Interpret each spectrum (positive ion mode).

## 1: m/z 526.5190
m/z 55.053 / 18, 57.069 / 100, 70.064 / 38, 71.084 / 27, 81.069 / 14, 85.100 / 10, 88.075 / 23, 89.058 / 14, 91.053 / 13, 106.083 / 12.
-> Composition C33H68NO3+; not identified further. Confidence 0.96. Observed at 2.6 min.
Peaks:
55.053 C4H7+
57.069 C4H9+
71.084 C5H11+
81.069 C6H9+
85.100 C6H13+
91.053 C7H7+

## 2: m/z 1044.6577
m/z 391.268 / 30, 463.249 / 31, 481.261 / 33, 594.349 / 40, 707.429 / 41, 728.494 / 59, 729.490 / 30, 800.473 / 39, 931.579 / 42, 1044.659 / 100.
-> Formula C52H91N7O13, ion [M+Na]+. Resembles Surfactin B (CC(C)CCCCCCCCC1CC(=O)NC(CCC(=O)O)C(=O)NC(CC(C)C)C(=O)NC(CC(C)C)C(=O)NC(C(C)C)C(=O)NC(CC(=O)O)C(=O)NC(CC(C)C)C(=O)NC(CC(C)C)C(=O)O1) but not peak for peak; possibly an isomer. The spectrum does not place double bonds or branches. Compound class: Organic acids and derivatives / Peptidomimetics. Observed at 2.8 min.

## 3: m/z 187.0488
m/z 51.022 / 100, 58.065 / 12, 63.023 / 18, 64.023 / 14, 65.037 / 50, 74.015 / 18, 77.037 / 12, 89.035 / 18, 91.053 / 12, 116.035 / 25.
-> Formula only (level 4): ion C10H7N2O2+; adduct uncertain. Observed at 1.7 min.
Peaks:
51.022 C4H3+
63.023 C5H3+
77.037 C6H5+
91.053 C7H7+ loss of C3N2O2

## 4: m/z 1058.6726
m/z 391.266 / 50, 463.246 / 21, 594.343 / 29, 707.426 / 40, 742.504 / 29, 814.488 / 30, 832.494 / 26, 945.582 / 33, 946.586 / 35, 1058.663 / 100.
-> Ion C53H93N7NaO13+, likely [M+Na]+ of C53H93N7O13; structure open. Class: Peptidomimetics. Confidence 0.95. Observed at 2.8 min.

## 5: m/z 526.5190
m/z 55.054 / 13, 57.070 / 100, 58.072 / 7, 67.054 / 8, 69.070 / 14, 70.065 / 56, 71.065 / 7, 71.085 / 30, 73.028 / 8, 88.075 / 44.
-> Composition C33H68NO3+; not identified further. Confidence 0.96. Observed at 2.7 min.
Peaks:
55.054 C4H7+
57.070 C4H9+
67.054 C5H7+
69.070 C5H9+
71.085 C5H11+
73.028 C3H5O2+

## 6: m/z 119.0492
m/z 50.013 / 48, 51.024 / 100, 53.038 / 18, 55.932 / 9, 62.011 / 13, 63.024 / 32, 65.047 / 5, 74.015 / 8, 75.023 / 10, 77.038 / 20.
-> Composition C8H7O+; not identified further. Confidence 1.00. Observed at 2.2 min.
Peaks:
51.024 C4H3+ loss of C4H4O
53.038 C4H5+ loss of C4H2O
63.024 C5H3+ loss of C3H4O
77.038 C6H5+ loss of C2H2O

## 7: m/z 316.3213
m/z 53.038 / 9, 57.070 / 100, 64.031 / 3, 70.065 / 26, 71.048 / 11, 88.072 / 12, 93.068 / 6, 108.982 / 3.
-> Composition C19H42NO2+; not identified further. Confidence 0.98. Observed at 2.2 min.
Peaks:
53.038 C4H5+
57.070 C4H9+
71.048 C4H7O+

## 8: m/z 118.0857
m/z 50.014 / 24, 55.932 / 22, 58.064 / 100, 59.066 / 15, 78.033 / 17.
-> Composition C5H12NO2+; not identified further. Confidence 0.94. Observed at 0.8 min.
Peaks:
58.064 C3H8N+ loss of C2H4O2

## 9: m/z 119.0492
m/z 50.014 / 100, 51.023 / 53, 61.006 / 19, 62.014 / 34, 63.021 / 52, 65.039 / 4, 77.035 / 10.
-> Composition C8H7O+; not identified further. Confidence 1.00. Observed at 2.2 min.
Peaks:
51.023 C4H3+ loss of C4H4O
63.021 C5H3+ loss of C3H4O
65.039 C5H5+ loss of C3H2O

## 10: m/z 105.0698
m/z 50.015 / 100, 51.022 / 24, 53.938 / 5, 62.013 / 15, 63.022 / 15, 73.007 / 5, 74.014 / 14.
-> Composition C8H9+; not identified further. Confidence 1.00. Observed at 1.8 min.
Peaks:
51.022 C4H3+ loss of C4H6
63.022 C5H3+ loss of C3H6

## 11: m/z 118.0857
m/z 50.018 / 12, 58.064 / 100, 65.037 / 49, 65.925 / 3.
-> Composition C5H12NO2+; not identified further. Confidence 0.98. Observed at 1.2 min.
Peaks:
58.064 C3H8N+ loss of C2H4O2
65.037 C5H5+ loss of 2 H2O + NH3

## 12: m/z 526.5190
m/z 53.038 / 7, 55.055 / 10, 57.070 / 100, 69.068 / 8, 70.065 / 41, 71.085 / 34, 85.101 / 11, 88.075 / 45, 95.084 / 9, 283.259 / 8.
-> Composition C33H68NO3+; not identified further. Confidence 0.96. Observed at 2.7 min.
Peaks:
53.038 C4H5+
55.055 C4H7+
57.070 C4H9+
69.068 C5H9+
71.085 C5H11+
85.101 C6H13+
95.084 C7H11+

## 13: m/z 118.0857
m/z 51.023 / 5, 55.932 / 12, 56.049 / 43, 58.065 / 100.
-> Composition C5H12NO2+; not identified further. Confidence 0.98. Observed at 1.0 min.
Peaks:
51.023 C4H3+ loss of CH9NO2
56.049 C3H6N+ loss of C2H6O2
58.065 C3H8N+ loss of C2H4O2

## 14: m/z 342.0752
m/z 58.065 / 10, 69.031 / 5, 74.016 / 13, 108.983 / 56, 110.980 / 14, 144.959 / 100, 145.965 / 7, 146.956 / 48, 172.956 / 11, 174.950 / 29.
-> Ion C15H18Cl2N3O2+, likely [M+H]+ of C15H17Cl2N3O2; structure open. Confidence 0.97. Observed at 1.8 min.
Peaks:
58.065 C3H8N+
144.959 C6H3Cl2+
172.956 C7H3Cl2O+
Chance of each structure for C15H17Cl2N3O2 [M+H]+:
10% Propiconazole, CCCC1COC(Cn2cncn2)(c2ccc(Cl)cc2Cl)O1
90% other

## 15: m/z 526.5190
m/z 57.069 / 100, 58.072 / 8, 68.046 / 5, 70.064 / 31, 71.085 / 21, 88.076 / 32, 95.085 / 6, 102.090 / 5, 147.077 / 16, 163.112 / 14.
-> Composition C33H68NO3+; not identified further. Confidence 0.96. Observed at 2.8 min.
Peaks:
57.069 C4H9+
71.085 C5H11+
95.085 C7H11+
163.112 C11H15O+

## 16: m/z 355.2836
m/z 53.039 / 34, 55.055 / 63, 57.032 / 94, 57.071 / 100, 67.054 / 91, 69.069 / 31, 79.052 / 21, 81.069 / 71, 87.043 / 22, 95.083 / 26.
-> Composition C21H39O4+; not identified further. Confidence 1.00. Observed at 2.4 min.
Peaks:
53.039 C4H5+
55.055 C4H7+
57.032 C3H5O+
57.071 C4H9+
67.054 C5H7+
69.069 C5H9+
81.069 C6H9+
87.043 C4H7O2+

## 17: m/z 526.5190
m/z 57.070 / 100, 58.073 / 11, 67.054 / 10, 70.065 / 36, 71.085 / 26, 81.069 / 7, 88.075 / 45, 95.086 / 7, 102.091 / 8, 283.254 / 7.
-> Composition C33H68NO3+; not identified further. Confidence 0.96. Observed at 2.7 min.
Peaks:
57.070 C4H9+
67.054 C5H7+
71.085 C5H11+
81.069 C6H9+
95.086 C7H11+

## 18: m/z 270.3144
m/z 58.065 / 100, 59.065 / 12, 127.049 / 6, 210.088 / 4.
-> Composition C18H40N+; not identified further. Class: Organonitrogen compounds. Confidence 0.92. Observed at 2.4 min.
Peaks:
58.065 C3H8N+

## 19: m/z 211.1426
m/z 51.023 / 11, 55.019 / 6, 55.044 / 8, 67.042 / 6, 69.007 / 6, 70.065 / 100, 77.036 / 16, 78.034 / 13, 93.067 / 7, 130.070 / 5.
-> Ion C11H19N2O2+, likely [M+H]+ of C11H18N2O2; structure open. Class: Carboxylic acids and derivatives. Confidence 0.95. Observed at 1.1 min.
Peaks:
51.023 C4H3+
55.019 C3H3O+
69.007 C2HN2O+
70.065 C4H8N+
78.034 C5H4N+
93.067 C2H9N2O2+
Chance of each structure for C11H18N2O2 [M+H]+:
49% Cyclo(proline-leucine), CC(C)CC1NC(=O)C2CCCN2C1=O
51% other

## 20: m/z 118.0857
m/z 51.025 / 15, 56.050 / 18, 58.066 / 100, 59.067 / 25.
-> Composition C5H12NO2+; not identified further. Confidence 1.00. Observed at 1.0 min.
Peaks:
56.050 C3H6N+ loss of C2H6O2
58.066 C3H8N+ loss of C2H4O2

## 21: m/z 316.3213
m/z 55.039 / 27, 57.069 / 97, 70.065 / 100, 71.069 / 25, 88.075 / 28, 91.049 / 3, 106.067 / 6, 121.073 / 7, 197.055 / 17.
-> Composition C19H42NO2+; not identified further. Class: Fatty Acyls. Confidence 1.00. Observed at 2.4 min.
Peaks:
57.069 C4H9+

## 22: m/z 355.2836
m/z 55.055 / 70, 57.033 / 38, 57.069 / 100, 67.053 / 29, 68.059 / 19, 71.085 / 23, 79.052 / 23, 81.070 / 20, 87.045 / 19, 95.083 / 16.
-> Composition C21H39O4+; not identified further. Confidence 1.00. Observed at 2.4 min.
Peaks:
55.055 C4H7+
57.033 C3H5O+
57.069 C4H9+
67.053 C5H7+
71.085 C5H11+
81.070 C6H9+
87.045 C4H7O2+

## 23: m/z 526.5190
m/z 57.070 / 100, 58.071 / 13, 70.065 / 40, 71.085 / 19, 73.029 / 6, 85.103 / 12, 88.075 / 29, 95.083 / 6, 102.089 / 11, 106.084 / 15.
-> Composition C33H68NO3+; not identified further. Confidence 0.96. Observed at 2.8 min.
Peaks:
57.070 C4H9+
71.085 C5H11+
73.029 C3H5O2+

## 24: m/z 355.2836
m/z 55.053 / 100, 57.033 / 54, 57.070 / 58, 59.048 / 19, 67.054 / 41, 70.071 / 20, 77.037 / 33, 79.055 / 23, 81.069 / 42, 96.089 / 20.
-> Composition C21H39O4+; not identified further. Confidence 1.00. Observed at 2.5 min.
Peaks:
55.053 C4H7+
57.033 C3H5O+
57.070 C4H9+
59.048 C3H7O+
67.054 C5H7+
77.037 C6H5+
79.055 C6H7+
81.069 C6H9+

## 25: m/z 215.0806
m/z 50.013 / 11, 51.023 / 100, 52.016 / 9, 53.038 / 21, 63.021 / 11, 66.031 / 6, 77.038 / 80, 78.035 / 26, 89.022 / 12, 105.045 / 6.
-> Tentative composition C12H11N2O2+. Confidence 0.51. Observed at 1.7 min.
Peaks:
51.023 C4H3+
53.038 C4H5+
63.021 C5H3+
77.038 C6H5+
78.035 C5H4N+
105.045 C6H5N2+

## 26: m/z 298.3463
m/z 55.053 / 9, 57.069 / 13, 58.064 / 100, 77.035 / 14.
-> Composition C20H44N+; not identified further. Class: Organonitrogen compounds. Confidence 0.98. Observed at 2.7 min.
Peaks:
55.053 C4H7+
57.069 C4H9+
58.064 C3H8N+

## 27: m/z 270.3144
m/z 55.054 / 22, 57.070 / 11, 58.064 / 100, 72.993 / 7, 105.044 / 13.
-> Composition C18H40N+; not identified further. Class: Organonitrogen compounds. Confidence 0.99. Observed at 2.4 min.
Peaks:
55.054 C4H7+
57.070 C4H9+
58.064 C3H8N+
Chance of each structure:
10% Dimethyldioctylammonium, CCCCCCCC[N+](C)(C)CCCCCCCC as [M]+
8% N,N-dimethylhexadecan-1-amine, CCCCCCCCCCCCCCCCN(C)C as [M+H]+
82% other

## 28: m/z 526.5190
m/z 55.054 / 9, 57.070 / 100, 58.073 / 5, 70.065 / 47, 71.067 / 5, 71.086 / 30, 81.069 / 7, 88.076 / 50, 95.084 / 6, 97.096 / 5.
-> Composition C33H68NO3+; not identified further. Confidence 0.96. Observed at 2.8 min.
Peaks:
55.054 C4H7+
57.070 C4H9+
71.086 C5H11+
81.069 C6H9+
95.084 C7H11+

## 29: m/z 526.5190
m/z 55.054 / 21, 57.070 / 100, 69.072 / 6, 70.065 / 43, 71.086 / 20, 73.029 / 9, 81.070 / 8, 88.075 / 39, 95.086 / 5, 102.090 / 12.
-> Composition C33H68NO3+; not identified further. Confidence 0.96. Observed at 2.8 min.
Peaks:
55.054 C4H7+
57.070 C4H9+
71.086 C5H11+
73.029 C3H5O2+
81.070 C6H9+
95.086 C7H11+

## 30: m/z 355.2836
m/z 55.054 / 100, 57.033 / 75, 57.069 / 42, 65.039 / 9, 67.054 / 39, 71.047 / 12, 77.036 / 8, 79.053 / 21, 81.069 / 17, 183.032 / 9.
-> Composition C21H39O4+; not identified further. Confidence 1.00. Observed at 2.4 min.
Peaks:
55.054 C4H7+
57.033 C3H5O+
57.069 C4H9+
65.039 C5H5+
67.054 C5H7+
71.047 C4H7O+
79.053 C6H7+
81.069 C6H9+

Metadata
Organism: Antarctic bacteria
Acquired on: Agilent QTOF
This injection: medium: ES
Data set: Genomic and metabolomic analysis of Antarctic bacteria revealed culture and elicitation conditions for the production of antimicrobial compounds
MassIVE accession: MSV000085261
